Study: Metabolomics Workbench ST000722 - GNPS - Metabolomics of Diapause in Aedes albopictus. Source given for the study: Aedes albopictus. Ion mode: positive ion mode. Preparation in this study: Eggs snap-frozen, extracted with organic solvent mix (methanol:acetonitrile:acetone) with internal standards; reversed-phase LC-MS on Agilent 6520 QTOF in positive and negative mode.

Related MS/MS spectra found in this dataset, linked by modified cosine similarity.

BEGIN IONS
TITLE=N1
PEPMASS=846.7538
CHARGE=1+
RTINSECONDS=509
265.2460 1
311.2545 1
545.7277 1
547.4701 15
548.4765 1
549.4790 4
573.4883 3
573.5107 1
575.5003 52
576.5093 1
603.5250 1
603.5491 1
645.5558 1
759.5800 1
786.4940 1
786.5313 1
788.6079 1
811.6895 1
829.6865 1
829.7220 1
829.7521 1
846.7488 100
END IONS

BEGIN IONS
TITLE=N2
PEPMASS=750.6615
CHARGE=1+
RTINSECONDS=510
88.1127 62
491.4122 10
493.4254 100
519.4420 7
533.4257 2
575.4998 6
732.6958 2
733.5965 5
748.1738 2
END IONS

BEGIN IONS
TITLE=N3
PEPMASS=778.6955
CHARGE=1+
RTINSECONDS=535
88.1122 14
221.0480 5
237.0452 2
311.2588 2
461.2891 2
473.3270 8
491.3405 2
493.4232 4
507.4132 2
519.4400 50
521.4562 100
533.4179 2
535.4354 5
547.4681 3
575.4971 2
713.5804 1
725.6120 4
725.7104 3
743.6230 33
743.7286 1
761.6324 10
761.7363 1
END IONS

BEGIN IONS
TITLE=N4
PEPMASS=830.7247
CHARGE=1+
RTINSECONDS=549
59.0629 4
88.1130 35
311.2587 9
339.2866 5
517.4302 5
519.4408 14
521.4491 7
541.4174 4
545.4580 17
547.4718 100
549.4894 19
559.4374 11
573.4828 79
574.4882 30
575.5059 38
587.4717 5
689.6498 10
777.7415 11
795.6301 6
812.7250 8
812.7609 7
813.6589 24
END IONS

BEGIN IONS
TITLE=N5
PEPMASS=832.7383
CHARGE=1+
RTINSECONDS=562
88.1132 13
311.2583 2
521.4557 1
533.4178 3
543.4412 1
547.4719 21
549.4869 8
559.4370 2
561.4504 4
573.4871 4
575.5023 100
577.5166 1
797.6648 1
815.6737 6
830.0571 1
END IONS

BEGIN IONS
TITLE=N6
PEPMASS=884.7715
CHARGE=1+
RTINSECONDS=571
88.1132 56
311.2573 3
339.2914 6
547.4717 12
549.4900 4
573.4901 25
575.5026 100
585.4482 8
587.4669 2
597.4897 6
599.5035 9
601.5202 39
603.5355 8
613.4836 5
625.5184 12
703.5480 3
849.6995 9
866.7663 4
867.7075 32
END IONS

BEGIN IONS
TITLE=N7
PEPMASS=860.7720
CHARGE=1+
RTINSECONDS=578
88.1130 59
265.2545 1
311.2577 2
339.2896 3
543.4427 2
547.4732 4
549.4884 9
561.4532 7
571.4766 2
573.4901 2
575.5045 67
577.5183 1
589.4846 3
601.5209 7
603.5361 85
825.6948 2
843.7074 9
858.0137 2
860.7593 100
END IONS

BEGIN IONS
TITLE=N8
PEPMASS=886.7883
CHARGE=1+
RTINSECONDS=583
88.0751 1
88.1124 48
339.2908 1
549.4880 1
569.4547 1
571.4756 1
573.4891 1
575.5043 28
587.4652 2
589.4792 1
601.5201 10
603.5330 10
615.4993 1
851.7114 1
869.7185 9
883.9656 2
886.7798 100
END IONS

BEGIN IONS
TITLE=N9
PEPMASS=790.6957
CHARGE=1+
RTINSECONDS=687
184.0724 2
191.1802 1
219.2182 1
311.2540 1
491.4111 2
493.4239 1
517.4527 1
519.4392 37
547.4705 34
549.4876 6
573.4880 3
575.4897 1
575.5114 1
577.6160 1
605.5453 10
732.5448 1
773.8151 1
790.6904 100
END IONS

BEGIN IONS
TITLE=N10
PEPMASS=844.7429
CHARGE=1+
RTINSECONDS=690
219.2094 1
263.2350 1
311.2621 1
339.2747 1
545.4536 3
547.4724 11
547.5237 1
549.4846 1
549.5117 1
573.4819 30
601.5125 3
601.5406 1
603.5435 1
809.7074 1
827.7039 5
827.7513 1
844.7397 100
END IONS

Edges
N1 - N5: 14.0154 (+CH2)
N1 - N10: 2.0109 (+H2)
N1 - N9: 56.0581 (+C4H8)
N7 - N5: 28.0336 (+C2H4)
N8 - N5: 54.0499 (+C4H6)
N6 - N5: 52.0332 (+C4H4)
N5 - N3: 54.0428 (+C4H6)
N5 - N4: 2.0137 (+H2)
N3 - N2: 28.0340 (+C2H4)

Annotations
N1: Level 3: TG 50:3 | C53H96O6 | [M+NH4]+. Sum composition; the individual chains are not resolved.
N5: The ion is C52H98NO6+. Likely class: Glycerolipids. Confidence 0.96.
N10: triacylglycerol; TG 50:4; C53H94O6; [M+NH4]+.
N9: Level 3: TG 46:3 | C49H88O6 | [M+NH4]+.
N7: The ion is C54H102NO6+. Likely class: Glycerolipids.
N8: Peaks explained: 601.5201 C39H69O4+, 575.5043 C37H67O4+. The ion is C56H104NO6+. Likely class: Glycerolipids. Confidence 0.96.
N6: The ion is C56H102NO6+. Likely class: Glycerolipids. Confidence 0.99.
N3: The ion is C48H92NO6+.
N4: The ion is best explained as C52H96NO6+.
N2: The ion is C46H88NO6+. Likely class: Glycerolipids.
